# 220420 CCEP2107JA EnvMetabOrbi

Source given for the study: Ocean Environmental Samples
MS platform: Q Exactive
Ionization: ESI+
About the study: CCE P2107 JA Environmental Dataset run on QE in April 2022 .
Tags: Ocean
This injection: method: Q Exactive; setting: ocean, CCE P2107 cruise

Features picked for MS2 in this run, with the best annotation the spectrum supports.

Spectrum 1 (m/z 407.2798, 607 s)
81.0702	29	C6H9+
83.0494	49	C5H7O+
93.0700	27	C7H9+
95.0493	41	C6H7O+
95.0857	21	C7H11+
107.0856	21	C8H11+
109.0650	23	C7H9O+
109.1013	100	C8H13+
121.1013	26	C9H13+
123.1169	24	C9H15+
135.1170	23	C10H15+
145.1013	20	C11H13+
151.1119	23	C10H15O+
155.0705	22	C8H11O3+
159.1171	29	C12H15+
193.1589	43	C13H21O+
321.2068	18	C19H29O4+ loss of C5H10O
389.2698	23	C24H37O4+ loss of H2O
ID: Composition C24H39O5+; not identified further.

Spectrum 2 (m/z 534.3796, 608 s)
81.0702	14	C6H9+
93.0700	8	C7H9+
95.0857	18	C7H11+
105.0700	8	C8H9+
107.0858	11	C8H11+
109.0649	7	C7H9O+
109.1014	12	C8H13+
119.0859	9	C9H11+
121.1013	13	C9H13+
133.1013	10	C10H13+
145.1016	8	C11H13+
147.1172	8	C11H15+
208.1696	11	C13H22NO+
245.2267	10	C18H29+
263.2370	7	C18H31O+
337.2747	7	C21H37O3+
516.3705	19	C31H50NO5+ loss of H2O
534.3796	100	C31H52NO6+ (precursor)
ID: Composition C31H52NO6+; not identified further.

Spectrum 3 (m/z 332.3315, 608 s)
91.0543	39	C7H7+
240.2689	25	C16H34N+ loss of C7H8
279.2321	3
332.3316	100	C23H42N+ (precursor)
ID: [M]+ of C23H42N: Benzyl-dimethyl-tetradecylammonium, CCCCCCCCCCCCCC[N+](C)(C)Cc1ccccc1, or an isomer much like it. Likely class: Benzene and substituted derivatives.
Chance of each structure for C23H42N [M]+: 0.97 Benzyl-dimethyl-tetradecylammonium, CCCCCCCCCCCCCC[N+](C)(C)Cc1ccccc1; 0.03 something else

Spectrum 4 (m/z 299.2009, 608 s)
81.0701	65	C6H9+
83.0858	45	C6H11+
93.0701	23	C7H9+
95.0857	92	C7H11+
96.0890	39
97.1014	46	C7H13+
107.0857	58	C8H11+
109.1013	62	C8H13+
110.1048	25
119.0857	23	C9H11+
121.1013	23	C9H13+
133.1013	23	C10H13+
149.0963	69	C10H13O+
239.1806	23	C18H23+ loss of C2H4O2
257.1906	30	C18H25O+ loss of C2H2O
264.2407	31
281.1902	27	C20H25O+ loss of H2O
299.2010	100	C20H27O2+ (precursor)
ID: Composition C20H27O2+; not identified further.

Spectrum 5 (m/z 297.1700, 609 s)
81.0702	8	C6H9+
107.0857	93	C8H11+
109.1013	13	C8H13+
111.0442	12	C6H7O2+
119.0858	8	C9H11+
125.0963	11	C8H13O+
135.0806	92	C9H11O+
137.0963	11	C9H13O+
153.0912	40	C9H13O2+
163.0756	100	C10H11O2+
167.1070	17	C10H15O2+
181.0861	21	C10H13O3+
195.1018	10	C11H15O3+
199.0966	11	C10H15O4+ loss of C6H10O
209.0811	19	C11H13O4+ loss of C5H12O
209.1538	31	C13H21O2+ loss of C3H4O3
233.1539	7	C15H21O2+ loss of CH2O2 + H2O
237.1473	8
ID: Composition C16H25O5+; not identified further.

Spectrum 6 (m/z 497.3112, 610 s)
81.0701	19	C6H9+
83.0494	39	C5H7O+
93.0700	21	C7H9+
107.0857	19	C8H11+
109.1013	100	C8H13+
123.1169	22	C9H15+
145.1013	34	C11H13+
151.1119	20	C10H15O+
159.1170	24	C12H15+
187.1119	18	C13H15O+
193.1589	44	C13H21O+
205.1225	22	C13H17O2+
229.1226	22	C15H17O2+
247.1331	16	C15H19O3+
285.1852	17
303.1958	21	C19H27O3+
393.2278	41	C22H33O6+
461.2903	38	C27H41O6+ loss of 2 H2O
ID: Composition C27H45O8+; not identified further.

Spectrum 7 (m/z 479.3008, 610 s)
81.0701	24	C6H9+
83.0494	44	C5H7O+
93.0700	23	C7H9+
107.0856	20	C8H11+
109.0649	17	C7H9O+
109.1013	100	C8H13+
121.1013	18	C9H13+
123.1169	25	C9H15+
133.0649	17	C9H9O+
145.1013	38	C11H13+
147.0806	15	C10H11O+
151.1119	22	C10H15O+
159.1170	23	C12H15+
187.1119	16	C13H15O+
193.1589	46	C13H21O+
201.1275	15	C14H17O+
205.1225	20	C13H17O2+
229.1226	16	C15H17O2+
ID: Composition C27H43O7+; not identified further.

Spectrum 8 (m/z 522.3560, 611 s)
81.0703	6	C6H9+
86.0966	19	C5H12N+
89.0599	7
93.0699	6	C7H9+
95.0857	8	C7H11+
104.1071	86	C5H14NO+
105.0700	48	C8H9+
106.0734	9
107.0857	8	C8H11+
109.1013	6	C8H13+
119.0854	7	C9H11+
121.1011	6	C9H13+
125.0000	8	C2H6O4P+
135.0804	6	C9H11O+
149.0965	6	C10H13O+
184.0736	100	C5H15NO4P+
504.3456	10	C26H51NO6P+ loss of H2O
522.3552	20	C26H53NO7P+ (precursor)
ID: Level 3: LPC 18:1 | C26H52NO7P | [M+H]+.

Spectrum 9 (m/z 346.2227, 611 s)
107.0856	53	C8H11+
111.0441	5	C6H7O2+
125.0963	5	C8H13O+
135.0805	46	C9H11O+
153.0912	30	C9H13O2+
163.0755	100	C10H11O2+
167.1068	22	C10H15O2+
181.0861	18	C10H13O3+
195.1017	21
199.0966	12	C10H15O4+
209.0811	24
209.1538	60	C13H21O2+
213.1123	27	C11H17O4+
227.1277	6	C12H19O4+
237.1486	21	C14H21O3+
241.1071	9
269.1751	53	C15H25O4+ loss of C2H7NO2
297.1707	38	C16H25O5+ loss of CH7NO
ID: Ion C17H32NO6+, likely [M+NH4]+ of C17H28O6; structure open.

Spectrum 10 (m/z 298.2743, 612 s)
81.0701	74	C6H9+
83.0857	76	C6H11+
85.0649	15	C5H9O+
95.0856	100	C7H11+
97.1013	99	C7H13+
109.1013	86	C8H13+
111.1169	42	C8H15+
121.1013	20	C9H13+
123.1169	46	C9H15+
135.1169	23	C10H15+
137.1326	19	C10H17+
149.1326	29	C11H17+
163.1483	21	C12H19+
235.2423	18	C17H31+ loss of CH5NO2
245.2266	25	C18H29+ loss of 2 H2O + NH3
263.2372	57	C18H31O+ loss of H2O + NH3
281.2477	31	C18H33O2+ loss of NH3
298.2744	39	C18H36NO2+ (precursor)
ID: Composition C18H36NO2+; not identified further.

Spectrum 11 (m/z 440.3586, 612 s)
81.0701	5	C6H9+
83.0858	4	C6H11+
85.1014	23	C6H13+
89.0599	100	C4H9O2+
107.0857	5	C8H11+
109.1013	5	C8H13+
133.0861	56	C6H13O3+
177.1124	17	C8H17O4+
229.2164	8	C14H29O2+
283.1753	19	C12H27O7+
423.3322	19	C22H47O7+ loss of NH3
ID: Ion C22H50NO7+, likely [M+NH4]+ of C22H46O7; structure open. Likely class: Organooxygen compounds.
Chance of each structure for C22H46O7 [M+NH4]+: 0.45 CCCCCCCCCCOCCOCCOCCOCCOCCOCCO; 0.06 CC(C)CCCCCCCOCCOCCOCCOCCOCCOCCO; 0.49 something else

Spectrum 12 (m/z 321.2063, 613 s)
81.0701	42	C6H9+
95.0857	62	C7H11+
97.0285	61	C5H5O2+
107.0856	57	C8H11+
109.1014	60	C8H13+
119.0855	39	C9H11+
121.1012	46	C9H13+
133.1013	50	C10H13+
145.1010	40	C11H13+
159.1172	49	C12H15+
187.1119	42	C13H15O+
191.1433	40	C13H19O+
229.1588	39	C16H21O+ loss of C3H8O3
247.1693	39	C16H23O2+ loss of C3H6O2
271.1687	44	C18H23O2+ loss of CH6O2
289.1803	89	C18H25O3+ loss of CH4O
303.2323	50
321.2064	100	C19H29O4+ (precursor)
ID: Composition C19H29O4+; not identified further.

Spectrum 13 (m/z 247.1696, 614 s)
85.1014	8	C6H13+
89.0599	20
105.0700	4	C8H9+
107.0704	11
107.0855	4	C8H11+
119.0857	8	C9H11+
124.0871	39
131.0857	9	C10H11+
133.1013	5	C10H13+
145.1013	44	C11H13+
159.1171	39	C12H15+ loss of C4H8O2
163.1120	7	C11H15O+ loss of C5H8O
173.1327	5	C13H17+ loss of C3H6O2
191.1069	20	C12H15O2+ loss of C4H8
201.1640	35	C15H21+ loss of CH2O2
205.1227	11	C13H17O2+ loss of C3H6
219.1746	8	C15H23O+ loss of CO
247.1696	100	C16H23O2+ (precursor)
ID: Composition C16H23O2+; not identified further.

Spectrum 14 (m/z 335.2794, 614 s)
81.0701	5	C6H9+
83.0858	4	C6H11+
85.1014	20	C6H13+
89.0599	100
107.0703	5	C4H11O3+
107.0856	7	C8H11+
109.1014	5	C8H13+
119.0858	5	C9H11+
121.1013	6	C9H13+
133.0861	36
151.0969	6	C6H15O4+
159.0807	6
177.1124	6
195.1230	21	C8H19O5+
285.1858	5
303.1967	5
303.2330	9
317.2115	6
ID: Ion C18H39O5+, likely [M+H]+ of C18H38O5; structure open. Likely class: Organooxygen compounds.
Chance of each structure for C18H38O5 [M+H]+: 0.30 2-[2-[2-(2-decoxyethoxy)ethoxy]ethoxy]ethanol, CCCCCCCCCCOCCOCCOCCOCCO; 0.07 2-[2-[2-[2-(3-methylnonoxy)ethoxy]ethoxy]ethoxy]ethanol, CCCCCCC(C)CCOCCOCCOCCOCCO; 0.06 2-[2-[2-[2-(8-methylnonoxy)ethoxy]ethoxy]ethoxy]ethanol, CC(C)CCCCCCCOCCOCCOCCOCCO; 0.03 2-[2-[2-[2-(7-methylnonoxy)ethoxy]ethoxy]ethoxy]ethanol, CCC(C)CCCCCCOCCOCCOCCOCCO; 0.54 something else

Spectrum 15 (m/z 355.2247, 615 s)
83.0858	20	C6H11+
98.9843	28	H4O4P+
101.0962	22	C6H13O+
125.0000	8	C2H6O4P+
143.0105	18	C2H8O5P+
199.0732	100	C6H16O5P+
255.1359	24	C10H24O5P+
299.1623	12	C12H28O6P+ loss of C4H8
355.2265	9	C16H36O6P+ (precursor)
ID: Ion C16H36O6P+, likely [M+H]+ of C16H35O6P; structure open. Likely class: Organic phosphoric acids and derivatives.
Chance of each structure for C16H35O6P [M+H]+: 0.22 CCCCOCCOP(=O)(OCCCC)OCCOCCCC (in silico); 0.78 something else

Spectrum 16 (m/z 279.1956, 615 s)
81.0338	4	C5H5O+
131.0857	4	C10H11+
145.1014	18	C11H13+
159.1171	18	C12H15+
191.1069	12	C12H15O2+ loss of C5H12O
201.1640	22	C15H21+ loss of C2H6O3
205.1227	8	C13H17O2+ loss of C4H10O
219.1745	7	C15H23O+ loss of C2H4O2
247.1697	100	C16H23O2+ loss of CH4O
251.1434	18
279.1962	6	C17H27O3+ (precursor)
ID: Composition C17H27O3+; not identified further.

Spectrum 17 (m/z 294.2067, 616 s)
161.0963	30	C11H13O+
165.0548	16	C9H9O3+
175.1120	8	C12H15O+
179.1069	7	C11H15O2+
203.1069	41
221.1175	100	C13H17O3+ loss of C4H11N
ID: Composition C17H28NO3+; not identified further.

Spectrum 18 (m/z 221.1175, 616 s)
81.0701	5	C6H9+
93.0698	4	C7H9+
95.0855	5	C7H11+
105.0698	5	C8H9+
107.0859	4	C8H11+
119.0856	6	C9H11+
133.1013	9	C10H13+ loss of C3H4O3
137.0598	16	C8H9O2+ loss of C5H8O
147.1168	7	C11H15+ loss of C2H2O3
151.0755	4	C9H11O2+ loss of C4H6O
161.0962	62	C11H13O+ loss of C2H4O2
161.1325	5
165.0549	91	C9H9O3+ loss of C4H8
175.1119	14	C12H15O+ loss of CH2O2
179.1068	72	C11H15O2+ loss of C2H2O
193.1222	5	C12H17O2+ loss of CO
203.1065	13	C13H15O2+ loss of H2O
221.1172	100	C13H17O3+ (precursor)
ID: Composition C13H17O3+; not identified further.

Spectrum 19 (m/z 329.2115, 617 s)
81.0701	23	C6H9+
95.0857	28	C7H11+
107.0856	29	C8H11+
109.1014	21	C8H13+
119.0856	24	C9H11+
121.1013	17	C9H13+
133.1012	22	C10H13+
145.1014	20	C11H13+
147.1169	18	C11H15+
159.1171	28	C12H15+
171.1170	17	C13H15+
185.1327	16	C14H17+
255.1745	21	C18H23O+ loss of C3H6O2
269.1540	19	C18H21O2+ loss of C3H8O
287.2007	19	C19H27O2+ loss of C2H2O
297.1496	23
297.1850	27	C20H25O2+ loss of CH4O
329.2113	100	C21H29O3+ (precursor)
ID: Composition C21H29O3+; not identified further.

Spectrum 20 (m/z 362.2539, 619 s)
83.0494	16	C5H7O+
97.0649	11	C6H9O+
101.0599	21	C5H9O2+
107.0856	5	C8H11+
111.0442	100	C6H7O2+
115.0755	40	C6H11O2+
129.0548	42	C6H9O3+
135.1170	22	C10H15+
143.0705	57	C7H11O3+
147.0654	13	C6H11O4+
153.1276	38	C10H17O+
161.0811	47	C7H13O4+
185.1538	26	C11H21O2+
281.1751	17	C16H25O4+ loss of C2H11NO2
295.1938	5
299.1849	8	C16H27O5+ loss of C2H9NO
313.2044	9
331.2122	18	C17H31O6+ loss of CH5N
ID: Ion C18H36NO6+, likely [M+NH4]+ of C18H32O6; structure open. Likely class: Fatty Acyls.

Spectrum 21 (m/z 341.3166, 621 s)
142.1592	37	C9H20N+
170.1542	37	C10H20NO+
172.1698	43	C10H22NO+
184.1698	5	C11H22NO+
212.1647	91	C12H22NO2+
313.3217	100	C19H41N2O+ loss of CO
341.3168	13	C20H41N2O2+ (precursor)
ID: Ion C20H41N2O2+, likely [M+H]+ of C20H40N2O2; structure open.

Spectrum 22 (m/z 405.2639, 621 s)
81.0701	26	C6H9+
93.0702	21	C7H9+
95.0857	30	C7H11+
105.0702	19	C8H9+
107.0858	35	C8H11+
109.1014	51	C8H13+
115.0756	23	C6H11O2+
119.0858	18	C9H11+
121.1014	19	C9H13+
127.1117	18	C8H15O+
133.1013	23	C10H13+
135.0807	16	C9H11O+
143.0707	23	C7H11O3+
145.1015	17	C11H13+
149.0236	100	C8H5O3+
151.1120	25	C10H15O+
187.1121	23	C13H15O+
219.1017	39	C13H15O3+
ID: Composition C24H37O5+; not identified further.

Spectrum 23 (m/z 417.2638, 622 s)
93.0701	12	C7H9+
95.0857	27	C7H11+
105.0701	9	C8H9+
107.0857	17	C8H11+
111.0806	11	C7H11O+
119.0857	14	C9H11+
133.1014	15	C10H13+
145.1015	14	C11H13+
157.1016	15	C12H13+
159.1171	21	C12H15+
197.1327	14	C15H17+
215.1435	22	C15H19O+
227.1798	18	C17H23+
271.1695	12	C18H23O2+
321.2218	21	C23H29O+ loss of C2H8O4
367.2274	19	C24H31O3+ loss of CH6O2
399.2537	100	C25H35O4+ loss of H2O
417.2686	18	C25H37O5+ (precursor)
ID: Composition C25H37O5+; not identified further.

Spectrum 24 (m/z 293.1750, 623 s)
85.0650	9	C5H9O+
145.1012	6	C11H13+
159.1171	13	C12H15+
163.0757	5	C10H11O2+
173.1329	6	C13H17+
177.0912	7	C11H13O2+
215.1798	11	C16H23+ loss of CH2O4
219.1384	100	C14H19O2+ loss of C3H6O2
233.1541	4	C15H21O2+ loss of C2H4O2
233.1901	5
261.1492	7	C16H21O3+ loss of CH4O
261.1853	19
293.1707	5
ID: Composition C17H25O4+; not identified further.

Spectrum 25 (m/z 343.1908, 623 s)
81.0701	9	C6H9+
95.0857	14	C7H11+
101.0599	16	C5H9O2+
105.0336	22	C7H5O+
122.0967	12
129.0548	94	C6H9O3+
141.0911	8	C8H13O2+
163.0756	34	C10H11O2+
168.1021	19
196.0970	48
214.1077	29
231.1380	9	C15H19O2+
241.1226	90	C16H17O2+
252.1596	9
298.2745	22
311.1647	100	C20H23O3+ loss of CH4O
315.3283	10
343.1900	11	C21H27O4+ (precursor)
ID: Ion C21H27O4+, likely [M+H]+ of C21H26O4; structure open.

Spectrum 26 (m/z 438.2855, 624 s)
95.0857	78	C7H11+
107.0857	39	C8H11+
109.1014	87	C8H13+
119.0857	32	C9H11+
131.0857	31	C10H11+
133.1013	37	C10H13+
135.0806	32	C9H11O+
137.0963	36	C9H13O+
149.0962	40	C10H13O+
151.0756	44	C9H11O2+
169.0863	100	C9H13O3+
177.0912	43	C11H13O2+
195.1019	57	C11H15O3+
210.1854	46	C13H24NO+
211.1889	43
213.1120	79	C11H17O4+
385.2380	40	C24H33O4+ loss of 2 H2O + NH3
403.2485	82	C24H35O5+ loss of H2O + NH3
ID: Composition C24H40NO6+; not identified further.

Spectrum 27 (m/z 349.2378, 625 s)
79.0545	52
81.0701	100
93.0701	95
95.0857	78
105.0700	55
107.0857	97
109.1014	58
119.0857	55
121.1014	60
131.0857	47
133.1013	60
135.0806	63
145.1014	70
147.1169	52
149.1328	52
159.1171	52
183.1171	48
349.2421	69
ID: No annotation.

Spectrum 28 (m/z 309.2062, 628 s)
81.0700	16	C6H9+
95.0856	16	C7H11+
107.0856	14	C8H11+
109.1013	19	C8H13+
119.0855	18	C9H11+
121.1012	16	C9H13+
131.0705	32	C6H11O3+
133.1012	27	C10H13+
137.0599	49	C8H9O2+
145.0860	19	C7H13O3+
147.1171	15	C11H15+
161.0964	16	C11H13O+
179.1067	18	C11H15O2+
193.1224	29	C12H17O2+
203.1435	42	C14H19O+
221.1165	20
235.1691	18	C15H23O2+ loss of C3H6O2
277.1807	100	C17H25O3+ loss of CH4O
ID: Composition C18H29O4+; not identified further.

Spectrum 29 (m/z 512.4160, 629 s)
89.0599	100	C4H9O2+
107.0857	4	C8H11+
109.1014	8	C8H13+
133.0861	79	C6H13O3+
177.1125	19	C8H17O4+
239.1490	5	C10H23O6+
283.1750	5	C12H27O7+
327.2018	54	C14H31O8+
ID: Ion C26H58NO8+, likely [M+NH4]+ of C26H54O8; structure open. Likely class: Organooxygen compounds.
Chance of each structure for C26H54O8 [M+NH4]+: 0.30 Dodecylheptaglycol, CCCCCCCCCCCCOCCOCCOCCOCCOCCOCCOCCO; 0.05 CCCCCCCCCCC(C)OCCOCCOCCOCCOCCOCCOCCO (in silico); 0.65 something else
